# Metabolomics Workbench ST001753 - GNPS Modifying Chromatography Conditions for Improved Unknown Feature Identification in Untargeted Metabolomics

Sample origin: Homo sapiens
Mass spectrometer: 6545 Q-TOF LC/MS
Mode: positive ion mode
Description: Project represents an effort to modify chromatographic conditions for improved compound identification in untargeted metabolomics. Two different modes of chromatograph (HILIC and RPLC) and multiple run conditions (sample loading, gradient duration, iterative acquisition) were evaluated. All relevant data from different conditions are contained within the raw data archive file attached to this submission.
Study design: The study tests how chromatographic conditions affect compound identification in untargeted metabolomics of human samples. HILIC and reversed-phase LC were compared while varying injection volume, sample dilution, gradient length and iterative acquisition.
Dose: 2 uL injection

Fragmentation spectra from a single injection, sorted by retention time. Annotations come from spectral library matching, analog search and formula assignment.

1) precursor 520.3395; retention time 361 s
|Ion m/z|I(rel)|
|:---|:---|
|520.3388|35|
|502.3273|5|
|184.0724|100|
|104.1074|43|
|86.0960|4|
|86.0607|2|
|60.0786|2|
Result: lysophosphatidylcholine; LPC 18:2; C26H50NO7P; [M+H]+.
Fragment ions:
  104.1074 C5H14NO+
  184.0724 C5H15NO4P+
  502.3273 C26H49NO6P+ (loss of H2O)
  520.3388 C26H51NO7P+ (precursor)

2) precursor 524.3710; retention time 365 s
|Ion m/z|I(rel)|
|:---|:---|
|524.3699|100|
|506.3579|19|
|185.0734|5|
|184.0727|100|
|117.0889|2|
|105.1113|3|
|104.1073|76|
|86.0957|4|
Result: Fragments are those of a lysophosphatidylcholine. Mass fits LPC 18:0, C26H54NO7P, as [M+H]+. The spectrum gives chain length, not branching or attachment site.
Fragment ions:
  104.1073 C5H14NO+
  184.0727 C5H15NO4P+
  506.3579 C26H53NO6P+ (loss of H2O)
  524.3699 C26H55NO7P+ (precursor)

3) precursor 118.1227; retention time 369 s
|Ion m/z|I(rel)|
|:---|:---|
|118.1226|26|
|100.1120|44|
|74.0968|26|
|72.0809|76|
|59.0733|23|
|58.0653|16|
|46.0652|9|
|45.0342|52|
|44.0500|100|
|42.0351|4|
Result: C6H15NO, seen as [M+H]+. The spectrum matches N,N-Diethylethanolamine, CCN(CC)CCO (MSI level 2).
Fragment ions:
  44.0500 C2H6N+ (loss of C4H10O)
  45.0342 C2H5O+ (loss of C4H11N)
  46.0652 C2H8N+ (loss of C4H8O)
  58.0653 C3H8N+ (loss of C3H8O)
  72.0809 C4H10N+ (loss of C2H6O)
  74.0968 C4H12N+ (loss of C2H4O)
  100.1120 C6H14N+ (loss of H2O)
  118.1226 C6H16NO+ (precursor)

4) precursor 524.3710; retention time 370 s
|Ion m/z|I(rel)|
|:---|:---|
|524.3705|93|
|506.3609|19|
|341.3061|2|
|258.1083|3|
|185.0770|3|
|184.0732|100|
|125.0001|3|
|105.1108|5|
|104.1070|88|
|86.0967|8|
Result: [M+H]+ of LPC 18:0, C26H54NO7P (rule-based lipid annotation).
Fragment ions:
  86.0967 C5H12N+
  104.1070 C5H14NO+
  184.0732 C5H15NO4P+
  506.3609 C26H53NO6P+ (loss of H2O)
  524.3705 C26H55NO7P+ (precursor)

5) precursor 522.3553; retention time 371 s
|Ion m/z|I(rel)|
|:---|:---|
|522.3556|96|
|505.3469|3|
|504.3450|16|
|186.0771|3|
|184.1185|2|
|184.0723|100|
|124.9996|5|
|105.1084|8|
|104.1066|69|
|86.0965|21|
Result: Level 3: LPC 18:1 | C26H52NO7P | [M+H]+.
Fragment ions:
  86.0965 C5H12N+
  104.1066 C5H14NO+
  124.9996 C2H6O4P+
  184.0723 C5H15NO4P+
  504.3450 C26H51NO6P+ (loss of H2O)
  522.3556 C26H53NO7P+ (precursor)

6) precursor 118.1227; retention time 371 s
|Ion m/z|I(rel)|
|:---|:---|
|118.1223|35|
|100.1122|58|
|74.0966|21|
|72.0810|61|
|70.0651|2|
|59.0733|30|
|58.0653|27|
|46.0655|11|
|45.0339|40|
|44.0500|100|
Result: [M+H]+ of N,N-Diethylethanolamine (C6H15NO); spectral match. CCN(CC)CCO. Compound class: Organic nitrogen compounds / Organonitrogen compounds.
Fragment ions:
  44.0500 C2H6N+ (loss of C4H10O)
  45.0339 C2H5O+ (loss of C4H11N)
  46.0655 C2H8N+ (loss of C4H8O)
  58.0653 C3H8N+ (loss of C3H8O)
  70.0651 C4H8N+ (loss of C2H8O)
  72.0810 C4H10N+ (loss of C2H6O)
  74.0966 C4H12N+ (loss of C2H4O)
  100.1122 C6H14N+ (loss of H2O)
  118.1223 C6H16NO+ (precursor)

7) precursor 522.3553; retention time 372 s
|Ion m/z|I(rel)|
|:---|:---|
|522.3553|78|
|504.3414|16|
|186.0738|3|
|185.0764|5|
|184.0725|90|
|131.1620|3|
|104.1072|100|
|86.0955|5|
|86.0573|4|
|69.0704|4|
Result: [M+H]+ of LPC 18:1, C26H52NO7P (rule-based lipid annotation). The chain is known only by its carbons and double bonds.
Fragment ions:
  86.0955 C5H12N+
  104.1072 C5H14NO+
  184.0725 C5H15NO4P+
  504.3414 C26H51NO6P+ (loss of H2O)
  522.3553 C26H53NO7P+ (precursor)

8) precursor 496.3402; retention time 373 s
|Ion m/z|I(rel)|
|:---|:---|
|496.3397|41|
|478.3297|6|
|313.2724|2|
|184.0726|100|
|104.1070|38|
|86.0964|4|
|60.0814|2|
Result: Level 3: LPC 16:0 | C24H50NO7P | [M+H]+. Branching and the place of the chain on the backbone are not determined.
Fragment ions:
  86.0964 C5H12N+
  104.1070 C5H14NO+
  184.0726 C5H15NO4P+
  478.3297 C24H49NO6P+ (loss of H2O)
  496.3397 C24H51NO7P+ (precursor)

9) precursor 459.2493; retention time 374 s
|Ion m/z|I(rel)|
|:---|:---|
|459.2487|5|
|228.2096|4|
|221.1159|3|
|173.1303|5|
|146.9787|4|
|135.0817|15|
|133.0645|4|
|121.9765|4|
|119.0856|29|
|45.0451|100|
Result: Unassigned.

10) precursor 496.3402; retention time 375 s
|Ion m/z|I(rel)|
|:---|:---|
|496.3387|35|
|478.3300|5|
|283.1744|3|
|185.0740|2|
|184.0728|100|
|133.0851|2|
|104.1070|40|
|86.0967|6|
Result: Level 3: LPC 16:0 | C24H50NO7P | [M+H]+.
Fragment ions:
  86.0967 C5H12N+
  104.1070 C5H14NO+
  184.0728 C5H15NO4P+
  478.3300 C24H49NO6P+ (loss of H2O)
  496.3387 C24H51NO7P+ (precursor)

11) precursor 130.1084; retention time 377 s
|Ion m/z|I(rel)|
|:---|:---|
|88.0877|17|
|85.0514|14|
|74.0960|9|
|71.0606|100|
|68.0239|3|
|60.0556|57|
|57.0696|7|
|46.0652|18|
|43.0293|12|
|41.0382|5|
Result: Ion C4H12N5+, likely [M+H]+ of C4H11N5; structure open. Likely class: Organonitrogen compounds.
Fragment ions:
  46.0652 C2H8N+ (loss of C2H4N4)
  71.0606 C3H7N2+ (loss of CH5N3)
  88.0877 C3H10N3+ (loss of CH2N2)

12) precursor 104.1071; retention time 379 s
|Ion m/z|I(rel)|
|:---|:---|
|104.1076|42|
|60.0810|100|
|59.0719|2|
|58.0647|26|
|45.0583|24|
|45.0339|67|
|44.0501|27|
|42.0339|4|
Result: [M]+ of Choline (C5H14NO); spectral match. [N+](C)(C)(C)CCO May be an in-source fragment of 10.
Fragment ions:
  42.0339 C2H4N+ (loss of C3H10O)
  44.0501 C2H6N+ (loss of C3H8O)
  45.0339 C2H5O+ (loss of C3H9N)
  58.0647 C3H8N+ dimethyliminium
  60.0810 C3H10N+ protonated trimethylamine
  104.1076 C5H14NO+ (precursor)

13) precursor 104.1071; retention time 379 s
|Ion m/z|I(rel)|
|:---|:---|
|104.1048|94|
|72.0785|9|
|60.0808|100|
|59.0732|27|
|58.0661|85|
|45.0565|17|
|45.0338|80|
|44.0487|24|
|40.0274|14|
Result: [M]+ of Choline (C5H14NO); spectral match. C[N+](C)(C)CCO.
Fragment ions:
  44.0487 C2H6N+ (loss of C3H8O)
  45.0338 C2H5O+ (loss of C3H9N)
  60.0808 C3H10N+ protonated trimethylamine

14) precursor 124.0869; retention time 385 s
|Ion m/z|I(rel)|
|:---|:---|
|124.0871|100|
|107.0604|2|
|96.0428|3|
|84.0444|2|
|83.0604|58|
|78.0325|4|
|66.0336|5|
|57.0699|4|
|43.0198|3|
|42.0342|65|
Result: Composition C6H10N3+; not identified further.
Fragment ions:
  42.0342 C2H4N+ (loss of C4H6N2)
  57.0699 C4H9+ (loss of C2HN3)
  66.0336 C4H4N+ (loss of C2H6N2)
  83.0604 C4H7N2+ (loss of C2H3N)
  124.0871 C6H10N3+ (precursor)

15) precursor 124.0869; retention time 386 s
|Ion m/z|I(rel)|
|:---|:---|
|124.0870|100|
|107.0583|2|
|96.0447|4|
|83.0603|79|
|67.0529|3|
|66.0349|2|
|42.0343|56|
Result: Composition C6H10N3+; not identified further.
Fragment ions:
  42.0343 C2H4N+ (loss of C4H6N2)
  83.0603 C4H7N2+ (loss of C2H3N)
  124.0870 C6H10N3+ (precursor)

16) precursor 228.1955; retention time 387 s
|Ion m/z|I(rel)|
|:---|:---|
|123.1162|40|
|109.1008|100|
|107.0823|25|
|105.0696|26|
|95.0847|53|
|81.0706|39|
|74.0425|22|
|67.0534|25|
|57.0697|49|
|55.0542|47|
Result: Composition C13H26NO2+; not identified further.
Fragment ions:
  55.0542 C4H7+
  57.0697 C4H9+
  67.0534 C5H7+
  81.0706 C6H9+
  95.0847 C7H11+
  105.0696 C8H9+
  109.1008 C8H13+
  123.1162 C9H15+

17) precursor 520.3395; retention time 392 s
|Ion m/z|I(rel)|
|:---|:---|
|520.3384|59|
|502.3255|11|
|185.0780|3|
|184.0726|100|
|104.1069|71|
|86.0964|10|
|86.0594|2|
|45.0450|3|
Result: Fragments are those of a lysophosphatidylcholine. Mass fits LPC 18:2, C26H50NO7P, as [M+H]+.
Fragment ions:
  86.0964 C5H12N+
  104.1069 C5H14NO+
  184.0726 C5H15NO4P+
  502.3255 C26H49NO6P+ (loss of H2O)
  520.3384 C26H51NO7P+ (precursor)

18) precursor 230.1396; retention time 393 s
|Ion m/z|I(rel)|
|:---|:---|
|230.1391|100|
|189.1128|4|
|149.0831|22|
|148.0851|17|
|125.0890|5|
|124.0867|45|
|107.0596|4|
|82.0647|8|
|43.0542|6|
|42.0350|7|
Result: Composition C12H16N5+; not identified further. Likely class: Diazines.
Fragment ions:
  43.0542 C3H7+
  82.0647 C5H8N+
  107.0596 C6H7N2+
  124.0867 C6H10N3+
  189.1128 C10H13N4+ (loss of C2H3N)
  230.1391 C12H16N5+ (precursor)

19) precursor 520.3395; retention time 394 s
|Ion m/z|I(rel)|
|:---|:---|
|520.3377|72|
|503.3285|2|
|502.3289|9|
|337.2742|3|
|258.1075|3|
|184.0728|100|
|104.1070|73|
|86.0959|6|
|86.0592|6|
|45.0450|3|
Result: lysophosphatidylcholine; LPC 18:2; C26H50NO7P; [M+H]+.
Fragment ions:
  86.0592 C4H8NO+
  86.0959 C5H12N+
  104.1070 C5H14NO+
  184.0728 C5H15NO4P+
  502.3289 C26H49NO6P+ (loss of H2O)
  520.3377 C26H51NO7P+ (precursor)

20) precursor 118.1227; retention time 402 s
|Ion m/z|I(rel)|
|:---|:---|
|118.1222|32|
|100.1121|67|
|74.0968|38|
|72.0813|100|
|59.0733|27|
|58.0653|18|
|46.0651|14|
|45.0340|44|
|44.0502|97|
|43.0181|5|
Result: Neutral formula C6H15NO ([M+H]+); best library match N,N-Diethylethanolamine, SMILES CCN(CC)CCO.
Fragment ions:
  44.0502 C2H6N+ (loss of C4H10O)
  45.0340 C2H5O+ (loss of C4H11N)
  46.0651 C2H8N+ (loss of C4H8O)
  58.0653 C3H8N+ (loss of C3H8O)
  72.0813 C4H10N+ (loss of C2H6O)
  74.0968 C4H12N+ (loss of C2H4O)
  100.1121 C6H14N+ (loss of H2O)
  118.1222 C6H16NO+ (precursor)

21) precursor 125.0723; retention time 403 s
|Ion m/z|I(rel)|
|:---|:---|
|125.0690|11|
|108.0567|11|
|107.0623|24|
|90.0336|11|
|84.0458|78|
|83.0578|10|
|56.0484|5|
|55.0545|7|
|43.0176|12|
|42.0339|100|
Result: Composition C6H9N2O+; not identified further.
Fragment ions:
  42.0339 C2H4N+ (loss of C4H5NO)
  43.0176 C2H3O+ (loss of C4H6N2)
  55.0545 C4H7+ (loss of C2H2N2O)
  56.0484 C3H6N+ (loss of C3H3NO)
  90.0336 C6H4N+ (loss of H2O + NH3)

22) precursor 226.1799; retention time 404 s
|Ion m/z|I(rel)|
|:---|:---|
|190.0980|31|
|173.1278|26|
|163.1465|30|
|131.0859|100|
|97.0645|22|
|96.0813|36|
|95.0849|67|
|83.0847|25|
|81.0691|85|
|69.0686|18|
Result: Composition C13H24NO2+; not identified further.
Fragment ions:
  81.0691 C6H9+
  83.0847 C6H11+
  95.0849 C7H11+
  96.0813 C6H10N+
  97.0645 C6H9O+
  131.0859 C10H11+ (loss of C3H13NO2)

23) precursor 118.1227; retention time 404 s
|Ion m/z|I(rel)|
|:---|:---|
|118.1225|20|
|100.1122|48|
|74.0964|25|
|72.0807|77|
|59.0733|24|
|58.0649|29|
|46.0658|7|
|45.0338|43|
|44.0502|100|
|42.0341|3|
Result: Putatively N,N-Diethylethanolamine (C6H15NO, [M+H]+): CCN(CC)CCO.
Fragment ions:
  44.0502 C2H6N+ (loss of C4H10O)
  45.0338 C2H5O+ (loss of C4H11N)
  46.0658 C2H8N+ (loss of C4H8O)
  58.0649 C3H8N+ (loss of C3H8O)
  72.0807 C4H10N+ (loss of C2H6O)
  74.0964 C4H12N+ (loss of C2H4O)
  100.1122 C6H14N+ (loss of H2O)
  118.1225 C6H16NO+ (precursor)

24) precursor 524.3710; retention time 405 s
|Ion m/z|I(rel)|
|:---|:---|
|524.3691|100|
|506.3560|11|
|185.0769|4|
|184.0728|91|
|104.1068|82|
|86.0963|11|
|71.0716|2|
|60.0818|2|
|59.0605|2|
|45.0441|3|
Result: Level 3: LPC 18:0 | C26H54NO7P | [M+H]+.
Fragment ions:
  86.0963 C5H12N+
  104.1068 C5H14NO+
  184.0728 C5H15NO4P+
  524.3691 C26H55NO7P+ (precursor)

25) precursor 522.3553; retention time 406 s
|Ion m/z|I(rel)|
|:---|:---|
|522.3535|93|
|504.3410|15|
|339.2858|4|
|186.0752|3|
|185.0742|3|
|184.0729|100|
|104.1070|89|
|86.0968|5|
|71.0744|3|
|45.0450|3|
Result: Lipid: LPC 18:1 (C26H52NO7P, [M+H]+).
Fragment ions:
  86.0968 C5H12N+
  104.1070 C5H14NO+
  184.0729 C5H15NO4P+
  504.3410 C26H51NO6P+ (loss of H2O)
  522.3535 C26H53NO7P+ (precursor)

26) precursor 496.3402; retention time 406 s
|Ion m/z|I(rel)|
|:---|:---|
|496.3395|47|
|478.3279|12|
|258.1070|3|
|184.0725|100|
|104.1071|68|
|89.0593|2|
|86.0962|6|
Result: LPC 16:0, C24H50NO7P, [M+H]+; lysophosphatidylcholine by its class-specific fragments.
Fragment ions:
  86.0962 C5H12N+
  104.1071 C5H14NO+
  184.0725 C5H15NO4P+
  478.3279 C24H49NO6P+ (loss of H2O)
  496.3395 C24H51NO7P+ (precursor)

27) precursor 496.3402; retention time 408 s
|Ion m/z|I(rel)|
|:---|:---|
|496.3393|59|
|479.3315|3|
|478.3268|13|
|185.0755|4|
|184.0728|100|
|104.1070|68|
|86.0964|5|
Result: [M+H]+ of LPC 16:0, C24H50NO7P (rule-based lipid annotation). The spectrum gives chain length, not branching or attachment site.
Fragment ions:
  86.0964 C5H12N+
  104.1070 C5H14NO+
  184.0728 C5H15NO4P+
  478.3268 C24H49NO6P+ (loss of H2O)
  496.3393 C24H51NO7P+ (precursor)

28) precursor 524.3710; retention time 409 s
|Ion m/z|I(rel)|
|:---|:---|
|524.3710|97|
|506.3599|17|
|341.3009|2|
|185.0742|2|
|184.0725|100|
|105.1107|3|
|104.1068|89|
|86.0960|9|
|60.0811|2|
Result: Lipid: LPC 18:0 (C26H54NO7P, [M+H]+). The spectrum gives chain length, not branching or attachment site.
Fragment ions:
  86.0960 C5H12N+
  104.1068 C5H14NO+
  184.0725 C5H15NO4P+
  506.3599 C26H53NO6P+ (loss of H2O)
  524.3710 C26H55NO7P+ (precursor)

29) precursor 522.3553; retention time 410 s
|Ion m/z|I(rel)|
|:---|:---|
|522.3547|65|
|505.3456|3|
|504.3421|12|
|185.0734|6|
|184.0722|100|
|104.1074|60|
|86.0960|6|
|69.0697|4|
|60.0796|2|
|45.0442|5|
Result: lysophosphatidylcholine; LPC 18:1; C26H52NO7P; [M+H]+.
Fragment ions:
  69.0697 C5H9+
  86.0960 C5H12N+
  104.1074 C5H14NO+
  184.0722 C5H15NO4P+
  504.3421 C26H51NO6P+ (loss of H2O)
  522.3547 C26H53NO7P+ (precursor)

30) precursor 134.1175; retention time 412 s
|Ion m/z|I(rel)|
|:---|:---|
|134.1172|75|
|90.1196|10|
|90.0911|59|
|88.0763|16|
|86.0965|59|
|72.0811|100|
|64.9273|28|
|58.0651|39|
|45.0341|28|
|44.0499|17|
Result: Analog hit: 4-(2-Hydroxyethyl)morpholine | OCCN1CCOCC1 | [M+H]+ | delta +2.0157 | +H2. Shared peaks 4, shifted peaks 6. Likely C6H15NO2, observed as [M+H]+. Treat the relationship as a lead only.
Fragment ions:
  44.0499 C2H6N+ (loss of C4H10O2)
  45.0341 C2H5O+ (loss of C4H11NO)
  58.0651 C3H8N+ (loss of C3H8O2)
  72.0811 C4H10N+ (loss of C2H6O2)
  86.0965 C5H12N+ (loss of CH4O2)
  88.0763 C4H10NO+ (loss of C2H6O)
  90.0911 C4H12NO+ (loss of C2H4O)
  134.1172 C6H16NO2+ (precursor)

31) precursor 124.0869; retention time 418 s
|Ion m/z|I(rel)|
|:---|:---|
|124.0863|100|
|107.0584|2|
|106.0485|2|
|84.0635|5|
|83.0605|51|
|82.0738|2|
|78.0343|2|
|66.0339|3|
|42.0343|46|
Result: Composition C6H10N3+; not identified further.
Fragment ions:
  42.0343 C2H4N+ (loss of C4H6N2)
  66.0339 C4H4N+ (loss of C2H6N2)
  83.0605 C4H7N2+ (loss of C2H3N)
  124.0863 C6H10N3+ (precursor)

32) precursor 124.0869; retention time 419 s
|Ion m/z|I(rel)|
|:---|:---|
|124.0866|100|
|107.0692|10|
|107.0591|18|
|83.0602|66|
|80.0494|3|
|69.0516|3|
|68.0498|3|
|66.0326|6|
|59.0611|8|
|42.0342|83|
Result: Composition C6H10N3+; not identified further.
Fragment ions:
  42.0342 C2H4N+ (loss of C4H6N2)
  59.0611 C2H7N2+ (loss of C4H3N)
  80.0494 C5H6N+ (loss of CH4N2)
  83.0602 C4H7N2+ (loss of C2H3N)
  124.0866 C6H10N3+ (precursor)

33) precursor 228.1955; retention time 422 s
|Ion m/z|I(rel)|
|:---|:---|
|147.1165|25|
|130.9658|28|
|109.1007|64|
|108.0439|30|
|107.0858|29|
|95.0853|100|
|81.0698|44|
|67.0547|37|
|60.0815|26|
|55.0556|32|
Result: Composition C13H26NO2+; not identified further.
Fragment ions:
  67.0547 C5H7+
  81.0698 C6H9+
  95.0853 C7H11+
  107.0858 C8H11+
  109.1007 C8H13+
  147.1165 C11H15+ (loss of C2H11NO2)

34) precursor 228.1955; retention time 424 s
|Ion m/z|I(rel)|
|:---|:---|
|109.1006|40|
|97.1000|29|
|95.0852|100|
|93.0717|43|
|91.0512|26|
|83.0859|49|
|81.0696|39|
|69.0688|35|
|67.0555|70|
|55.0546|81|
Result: Composition C13H26NO2+; not identified further.
Fragment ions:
  55.0546 C4H7+
  69.0688 C5H9+
  81.0696 C6H9+
  83.0859 C6H11+
  95.0852 C7H11+
  97.1000 C7H13+
  109.1006 C8H13+

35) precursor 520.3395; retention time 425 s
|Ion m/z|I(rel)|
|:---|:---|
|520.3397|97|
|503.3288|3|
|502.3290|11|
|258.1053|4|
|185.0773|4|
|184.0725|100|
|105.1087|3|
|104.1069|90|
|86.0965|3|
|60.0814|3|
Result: lysophosphatidylcholine; LPC 18:2; C26H50NO7P; [M+H]+.
Fragment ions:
  104.1069 C5H14NO+
  184.0725 C5H15NO4P+
  502.3290 C26H49NO6P+ (loss of H2O)
  520.3397 C26H51NO7P+ (precursor)

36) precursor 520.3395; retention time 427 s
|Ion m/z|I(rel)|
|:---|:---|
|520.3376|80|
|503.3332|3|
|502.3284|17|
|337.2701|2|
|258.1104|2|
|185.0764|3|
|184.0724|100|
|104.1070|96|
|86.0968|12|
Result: lysophosphatidylcholine; LPC 18:2; C26H50NO7P; [M+H]+.
Fragment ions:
  86.0968 C5H12N+
  104.1070 C5H14NO+
  184.0724 C5H15NO4P+
  502.3284 C26H49NO6P+ (loss of H2O)
  520.3376 C26H51NO7P+ (precursor)

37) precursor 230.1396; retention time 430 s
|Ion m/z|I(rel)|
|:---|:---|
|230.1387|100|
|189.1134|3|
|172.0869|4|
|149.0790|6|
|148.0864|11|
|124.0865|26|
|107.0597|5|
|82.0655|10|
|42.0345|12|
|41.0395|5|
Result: Composition C12H16N5+; not identified further. Likely class: Diazines.
Fragment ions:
  41.0395 C3H5+
  42.0345 C2H4N+
  82.0655 C5H8N+
  107.0597 C6H7N2+
  124.0865 C6H10N3+
  148.0864 C8H10N3+ (loss of C4H6N2)
  172.0869 C10H10N3+ (loss of C2H6N2)
  189.1134 C10H13N4+ (loss of C2H3N)
  230.1387 C12H16N5+ (precursor)

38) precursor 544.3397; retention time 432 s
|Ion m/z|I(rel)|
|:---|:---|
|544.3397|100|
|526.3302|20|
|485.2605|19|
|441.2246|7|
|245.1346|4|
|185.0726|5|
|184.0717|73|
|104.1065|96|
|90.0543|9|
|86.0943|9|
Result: Level 3: LPC 20:4 | C28H50NO7P | [M+H]+.
Fragment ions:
  90.0543 C3H8NO2+
  104.1065 C5H14NO+
  184.0717 C5H15NO4P+
  526.3302 C28H49NO6P+ (loss of H2O)
  544.3397 C28H51NO7P+ (precursor)
